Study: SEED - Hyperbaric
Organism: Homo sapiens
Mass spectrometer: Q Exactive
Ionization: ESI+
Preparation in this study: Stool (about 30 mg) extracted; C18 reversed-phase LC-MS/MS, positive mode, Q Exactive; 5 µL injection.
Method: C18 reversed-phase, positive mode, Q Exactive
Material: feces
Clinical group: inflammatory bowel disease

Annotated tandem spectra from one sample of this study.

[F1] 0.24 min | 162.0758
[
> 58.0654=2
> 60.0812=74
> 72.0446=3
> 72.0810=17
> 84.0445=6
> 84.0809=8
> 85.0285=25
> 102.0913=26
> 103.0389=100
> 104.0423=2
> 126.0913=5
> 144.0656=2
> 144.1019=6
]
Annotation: Composition C6H12NO4+; not identified further. (p = 1.00).
Peaks: 103.0389: C4H7O3+ (C2H5NO lost); 85.0285: C4H5O2+ (C2H7NO2 lost); 84.0809: C5H10N+ (CH2O4 lost); 84.0445: C4H6NO+ (C2H6O3 lost); 72.0810: C4H10N+ (C2H2O4 lost); 60.0812: C3H10N+

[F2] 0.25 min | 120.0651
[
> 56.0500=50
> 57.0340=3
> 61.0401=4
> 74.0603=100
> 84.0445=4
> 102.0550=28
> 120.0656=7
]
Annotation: C4H10NO3+; most likely C4H9NO3 as [M+H]+. No structure assigned. Likely class: Carboxylic acids and derivatives. (p = 1.00).
Structure candidates for C4H9NO3 [M+H]+, most likely first: 16% threonine, CC(O)C(N)C(=O)O; 84% other
Peaks: 120.0656: C4H10NO3+ (precursor); 102.0550: C4H8NO2+ (H2O lost); 84.0445: C4H6NO+ (2 H2O lost); 74.0603: C3H8NO+ (CH2O2 lost); 56.0500: C3H6N+ (CH2O2 + H2O lost)

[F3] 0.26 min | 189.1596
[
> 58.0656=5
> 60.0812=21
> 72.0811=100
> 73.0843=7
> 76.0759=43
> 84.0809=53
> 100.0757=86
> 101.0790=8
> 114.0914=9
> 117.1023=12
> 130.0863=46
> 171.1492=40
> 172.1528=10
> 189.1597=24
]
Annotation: Composition C9H21N2O2+; not identified further. (p = 1.00).
Peaks: 189.1597: C9H21N2O2+ (precursor); 171.1492: C9H19N2O+ (H2O lost); 130.0863: C6H12NO2+ (C3H9N lost); 117.1023: C5H13N2O+ (C4H8O lost); 114.0914: C6H12NO+ (C3H9NO lost); 100.0757: C5H10NO+ (C4H11NO lost); 84.0809: C5H10N+; 76.0759: C3H10NO+; 72.0811: C4H10N+; 60.0812: C3H10N+; 58.0656: C3H8N+

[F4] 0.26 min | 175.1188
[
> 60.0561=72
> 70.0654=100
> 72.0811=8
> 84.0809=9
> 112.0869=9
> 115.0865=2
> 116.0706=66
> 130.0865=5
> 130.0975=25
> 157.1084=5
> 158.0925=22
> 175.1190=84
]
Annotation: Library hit: Arginine; C6H14N4O2; [M+H]+; OC(=O)C(N)CCCNC(=N)N. Isomers are not excluded. Belongs to Organic acids and derivatives > Carboxylic acids and derivatives.
Peaks: 175.1190: C6H15N4O2+ (precursor); 158.0925: C6H12N3O2+ (NH3 lost); 157.1084: C6H13N4O+ (H2O lost); 130.0975: C5H12N3O+ (CH3NO lost); 116.0706: C5H10NO2+ from *CCCC(N)C(=O)O; 115.0865: C5H11N2O+ (CH4N2O lost); 112.0869: C5H10N3+ (CH5NO2 lost); 72.0811: C4H10N+; 70.0654: C4H8N+

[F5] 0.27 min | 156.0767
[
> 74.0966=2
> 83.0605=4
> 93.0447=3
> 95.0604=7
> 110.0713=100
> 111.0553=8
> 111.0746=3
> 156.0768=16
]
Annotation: Composition C6H10N3O2+; not identified further. Likely class: Carboxylic acids and derivatives. May be an in-source fragment. (p = 1.00).
Peaks: 156.0768: C6H10N3O2+ (precursor); 111.0553: C5H7N2O+ (CH3NO lost); 110.0713: C5H8N3+ (CH2O2 lost); 95.0604: C5H7N2+ (CH3NO2 lost)

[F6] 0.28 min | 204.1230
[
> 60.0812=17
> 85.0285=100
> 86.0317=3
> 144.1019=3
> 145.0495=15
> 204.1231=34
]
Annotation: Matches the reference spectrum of Acetylcarnitine. Formula C9H18NO4, ion [M]+, structure CC(=O)OC(CC(=O)O)C[N+](C)(C)C. In shorthand, CAR 2:0. (Lipids and lipid-like molecules > Fatty Acyls).
Peaks: 204.1231: C9H18NO4+ (precursor); 145.0495: C6H9O4+ from *CC(CC(=O)O)OC(C)=O; 144.1019: C7H14NO2+ (C2H4O2 lost); 85.0285: C4H5O2+ acylcarnitine marker; 60.0812: C3H10N+ protonated trimethylamine

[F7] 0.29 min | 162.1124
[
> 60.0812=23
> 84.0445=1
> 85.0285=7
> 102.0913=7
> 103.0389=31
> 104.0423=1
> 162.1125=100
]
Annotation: Composition C7H16NO3+; not identified further. (p = 1.00).
Peaks: 162.1125: C7H16NO3+ (precursor); 103.0389: C4H7O3+ (C3H9N lost); 102.0913: C5H12NO+ (C2H4O2 lost); 85.0285: C4H5O2+ (C3H11NO lost); 60.0812: C3H10N+

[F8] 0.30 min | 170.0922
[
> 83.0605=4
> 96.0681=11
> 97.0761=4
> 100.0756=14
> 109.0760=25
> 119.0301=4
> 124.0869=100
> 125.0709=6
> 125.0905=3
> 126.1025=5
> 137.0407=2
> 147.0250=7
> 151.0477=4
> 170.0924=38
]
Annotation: Composition C7H12N3O2+; not identified further. Likely class: Carboxylic acids and derivatives. (p = 1.00).
Peaks: 170.0924: C7H12N3O2+ (precursor); 126.1025: C6H12N3+ (CO2 lost); 125.0709: C6H9N2O+ (CH3NO lost); 124.0869: C6H10N3+ (CH2O2 lost); 109.0760: C6H9N2+ (CH3NO2 lost); 100.0756: C5H10NO+ (C2H2N2O lost); 97.0761: C5H9N2+ (C2H3NO2 lost); 83.0605: C4H7N2+ (C3H5NO2 lost)

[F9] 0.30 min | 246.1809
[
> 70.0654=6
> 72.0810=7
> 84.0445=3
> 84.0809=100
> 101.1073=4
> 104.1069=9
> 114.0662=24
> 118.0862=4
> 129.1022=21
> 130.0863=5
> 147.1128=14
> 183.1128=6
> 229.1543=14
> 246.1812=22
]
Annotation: C11H24N3O3+; most likely C11H23N3O3 as [M+H]+. No structure assigned. Likely class: Carboxylic acids and derivatives. (p = 0.94).
Structure candidates for C11H23N3O3 [M+H]+, most likely first: 30% Lysylvaline, CC(C)C(NC(=O)C(N)CCCCN)C(=O)O; 5% Valyllysine, CC(C)C(N)C(=O)NC(CCCCN)C(=O)O; 65% other
Peaks: 246.1812: C11H24N3O3+ (precursor); 229.1543: C11H21N2O3+ (NH3 lost); 183.1128: C9H15N2O2+ (C2H9NO lost); 147.1128: C6H15N2O2+ (C5H9NO lost); 130.0863: C6H12NO2+; 129.1022: C6H13N2O+; 114.0662: C4H8N3O+; 104.1069: C5H14NO+; 101.1073: C5H13N2+; 84.0809: C5H10N+; 72.0810: C4H10N+; 70.0654: C4H8N+

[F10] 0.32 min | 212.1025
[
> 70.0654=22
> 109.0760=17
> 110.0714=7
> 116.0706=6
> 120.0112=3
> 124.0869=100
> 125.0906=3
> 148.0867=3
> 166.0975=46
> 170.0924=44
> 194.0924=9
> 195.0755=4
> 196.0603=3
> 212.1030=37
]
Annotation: C9H14N3O3+; most likely C9H13N3O3 as [M+H]+. No structure assigned. Likely class: Carboxylic acids and derivatives. (p = 0.99).
Structure candidates for C9H13N3O3 [M+H]+, most likely first: 7% N-Acetyl-1-methyl-histidine, CC(=O)NC(Cc1cn(C)cn1)C(=O)O; 5% N-Acetyl-3-methylhistidine, CC(=O)NC(Cc1cncn1C)C(=O)O; 88% other
Peaks: 212.1030: C9H14N3O3+ (precursor); 194.0924: C9H12N3O2+ (H2O lost); 170.0924: C7H12N3O2+ (C2H2O lost); 166.0975: C8H12N3O+ (CH2O2 lost); 124.0869: C6H10N3+ (C3H4O3 lost); 116.0706: C5H10NO2+ (C4H4N2O lost); 110.0714: C5H8N3+; 109.0760: C6H9N2+; 70.0654: C4H8N+

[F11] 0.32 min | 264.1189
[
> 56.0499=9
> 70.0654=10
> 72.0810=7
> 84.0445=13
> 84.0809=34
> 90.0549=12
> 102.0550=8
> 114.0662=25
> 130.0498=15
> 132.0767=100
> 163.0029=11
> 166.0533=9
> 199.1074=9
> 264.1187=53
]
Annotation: Best ion formula, uncertain: C9H18N3O6+. Likely class: Carboxylic acids and derivatives. (p = 0.70).
Structure candidates for C9H17N3O6 [M+H]+, most likely first: 11% Creatine riboside, CN(CC(=O)O)C(N)=NC1OC(CO)C(O)C1O; 89% other
Peaks: 264.1187: C9H18N3O6+ (precursor); 132.0767: C4H10N3O2+; 130.0498: C5H8NO3+; 114.0662: C4H8N3O+; 102.0550: C4H8NO2+; 90.0549: C3H8NO2+; 84.0809: C5H10N+; 84.0445: C4H6NO+; 72.0810: C4H10N+; 70.0654: C4H8N+; 56.0499: C3H6N+

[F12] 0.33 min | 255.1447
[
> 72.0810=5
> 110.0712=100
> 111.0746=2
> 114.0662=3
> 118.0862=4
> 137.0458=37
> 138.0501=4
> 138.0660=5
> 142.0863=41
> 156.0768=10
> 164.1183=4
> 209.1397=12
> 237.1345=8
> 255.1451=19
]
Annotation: Composition C11H19N4O3+; not identified further. Likely class: Carboxylic acids and derivatives. (p = 1.00).
Peaks: 255.1451: C11H19N4O3+ (precursor); 237.1345: C11H17N4O2+ (H2O lost); 209.1397: C10H17N4O+ (CH2O2 lost); 164.1183: C9H14N3+ (C2H5NO3 lost); 156.0768: C6H10N3O2+ (C5H9NO lost); 142.0863: C7H12NO2+; 138.0660: C6H8N3O+; 137.0458: C5H5N4O+; 118.0862: C5H12NO2+; 110.0712: C5H8N3+; 72.0810: C4H10N+

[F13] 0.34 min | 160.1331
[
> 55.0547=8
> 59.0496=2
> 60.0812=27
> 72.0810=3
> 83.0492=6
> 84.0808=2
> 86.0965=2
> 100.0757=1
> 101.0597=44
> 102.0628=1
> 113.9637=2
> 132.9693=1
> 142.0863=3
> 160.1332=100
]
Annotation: Composition C8H18NO2+; not identified further. Likely class: Carboxylic acids and derivatives. (p = 1.00).
Peaks: 160.1332: C8H18NO2+ (precursor); 101.0597: C5H9O2+ (C3H9N lost); 86.0965: C5H12N+ (C3H6O2 lost); 84.0808: C5H10N+ (C3H8O2 lost); 83.0492: C5H7O+ (C3H11NO lost); 72.0810: C4H10N+ (C4H8O2 lost); 60.0812: C3H10N+; 55.0547: C4H7+

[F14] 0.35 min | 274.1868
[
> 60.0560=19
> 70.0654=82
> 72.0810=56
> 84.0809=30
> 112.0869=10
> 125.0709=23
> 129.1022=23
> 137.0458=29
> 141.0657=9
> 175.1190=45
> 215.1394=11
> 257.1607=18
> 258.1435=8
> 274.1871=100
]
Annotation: C11H24N5O3+; most likely C11H23N5O3 as [M+H]+. No structure assigned. Likely class: Carboxylic acids and derivatives. (p = 0.94).
Structure candidates for C11H23N5O3 [M+H]+, most likely first: 6% Arg-Val, CC(C)C(NC(=O)C(N)CCCNC(=N)N)C(=O)O; 4% Valylarginine, CC(C)C(N)C(=O)NC(CCCNC(=N)N)C(=O)O; 90% other
Peaks: 274.1871: C11H24N5O3+ (precursor); 257.1607: C11H21N4O3+ (NH3 lost); 215.1394: C10H19N2O3+ (CH5N3 lost); 175.1190: C6H15N4O2+ (C5H9NO lost); 141.0657: C6H9N2O2+; 137.0458: C5H5N4O+; 129.1022: C6H13N2O+; 125.0709: C6H9N2O+; 112.0869: C5H10N3+; 84.0809: C5H10N+; 72.0810: C4H10N+; 70.0654: C4H8N+

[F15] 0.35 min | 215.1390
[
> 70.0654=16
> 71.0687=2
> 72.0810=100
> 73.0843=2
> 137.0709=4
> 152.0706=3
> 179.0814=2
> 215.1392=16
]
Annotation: C10H19N2O3+; most likely C10H18N2O3 as [M+H]+. No structure assigned. Likely class: Carboxylic acids and derivatives. (p = 0.97).
Structure candidates for C10H18N2O3 [M+H]+, most likely first: 7% 1-[2-(propylamino)acetyl]pyrrolidine-2-carboxylic acid, CCCNCC(=O)N1CCCC1C(=O)O; 5% Valylproline, CC(C)C(N)C(=O)N1CCCC1C(=O)O; 4% 1-[2-(propan-2-ylamino)acetyl]pyrrolidine-2-carboxylic acid, CC(C)NCC(=O)N1CCCC1C(=O)O; 84% other
Peaks: 215.1392: C10H19N2O3+ (precursor); 72.0810: C4H10N+; 70.0654: C4H8N+

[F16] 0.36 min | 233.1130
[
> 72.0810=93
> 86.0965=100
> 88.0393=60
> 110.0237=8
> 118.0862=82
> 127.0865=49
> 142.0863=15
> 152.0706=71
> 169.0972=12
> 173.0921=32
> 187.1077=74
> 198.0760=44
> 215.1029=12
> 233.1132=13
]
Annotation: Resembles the [M+H]+ spectrum of aspartylleucine (CC(C)CC(NC(=O)C(N)CC(=O)O)C(=O)O, m/z 247.1288); the precursor differs by -CH2. So [M+H]+ of C9H16N2O5. Most simply one CH2 fewer (demethylated form or lower homolog), position undetermined. The link is tentative.
Peaks: 233.1132: C9H17N2O5+ (precursor); 215.1029: C9H15N2O4+ (H2O lost); 198.0760: C9H12NO4+ (H2O + NH3 lost); 187.1077: C8H15N2O3+ (CH2O2 lost); 173.0921: C7H13N2O3+ (C2H4O2 lost); 169.0972: C8H13N2O2+ (CH2O2 + H2O lost); 152.0706: C8H10NO2+ (CH7NO3 lost); 142.0863: C7H12NO2+ (C2H5NO3 lost); 127.0865: C6H11N2O+; 118.0862: C5H12NO2+; 110.0237: C5H4NO2+; 88.0393: C3H6NO2+; 86.0965: C5H12N+; 72.0810: C4H10N+

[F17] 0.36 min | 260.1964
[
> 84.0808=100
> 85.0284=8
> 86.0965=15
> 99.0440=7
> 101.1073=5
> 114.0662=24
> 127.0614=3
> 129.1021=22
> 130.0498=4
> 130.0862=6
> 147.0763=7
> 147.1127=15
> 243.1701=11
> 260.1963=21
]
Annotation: Composition C12H26N3O3+; not identified further. Likely class: Carboxylic acids and derivatives. (p = 1.00).
Peaks: 260.1963: C12H26N3O3+ (precursor); 243.1701: C12H23N2O3+ (NH3 lost); 147.1127: C6H15N2O2+; 147.0763: C5H11N2O3+; 130.0862: C6H12NO2+; 130.0498: C5H8NO3+; 129.1021: C6H13N2O+; 114.0662: C4H8N3O+; 101.1073: C5H13N2+; 99.0440: C5H7O2+; 86.0965: C5H12N+; 85.0284: C4H5O2+; 84.0808: C5H10N+

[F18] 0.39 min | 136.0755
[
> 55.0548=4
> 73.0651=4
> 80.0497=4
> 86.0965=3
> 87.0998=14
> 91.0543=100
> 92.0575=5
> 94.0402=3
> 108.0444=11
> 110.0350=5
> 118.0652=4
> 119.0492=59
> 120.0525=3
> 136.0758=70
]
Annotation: Composition C8H10NO+; not identified further. (p = 1.00).
Peaks: 136.0758: C8H10NO+ (precursor); 119.0492: C8H7O+ (NH3 lost); 118.0652: C8H8N+ (H2O lost); 108.0444: C6H6NO+ (C2H4 lost); 91.0543: C7H7+ (CH3NO lost); 80.0497: C5H6N+ (C3H4O lost)

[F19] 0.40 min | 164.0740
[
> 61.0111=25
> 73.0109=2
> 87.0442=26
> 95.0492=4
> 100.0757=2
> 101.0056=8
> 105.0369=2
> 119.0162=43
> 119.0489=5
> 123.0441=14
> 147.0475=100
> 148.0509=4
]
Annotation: Composition C6H14NO2S+; not identified further. Likely class: Carboxylic acids and derivatives. (p = 1.00).
Peaks: 147.0475: C6H11O2S+ (NH3 lost); 119.0162: C4H7O2S+ (C2H7N lost); 101.0056: C4H5OS+ (C2H9NO lost); 87.0442: C4H7O2+ (C2H7NS lost); 61.0111: C2H5S+

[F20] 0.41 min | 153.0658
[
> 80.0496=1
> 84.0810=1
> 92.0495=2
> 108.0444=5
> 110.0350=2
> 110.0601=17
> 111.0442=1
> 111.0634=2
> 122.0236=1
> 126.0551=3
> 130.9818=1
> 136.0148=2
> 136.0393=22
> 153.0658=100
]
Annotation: N1-Methyl-2-pyridone-5-carboxamide, Cn1cc(C(N)=O)ccc1=O; C7H8N2O2, [M+H]+. No standard was run. Likely class: Pyridines and derivatives. (p = 0.93).
Structure candidates for C7H8N2O2 [M+H]+, most likely first: 93% N1-Methyl-2-pyridone-5-carboxamide, Cn1cc(C(N)=O)ccc1=O; 7% other
Peaks: 153.0658: C7H9N2O2+ (precursor); 136.0393: C7H6NO2+ (NH3 lost); 126.0551: C6H8NO2+ (HCN lost); 122.0236: C6H4NO2+ (CH5N lost); 110.0601: C6H8NO+ (HNCO lost); 108.0444: C6H6NO+ (CH3NO lost); 92.0495: C6H6N+ (CH3NO2 lost); 80.0496: C5H6N+ (C2H3NO2 lost)
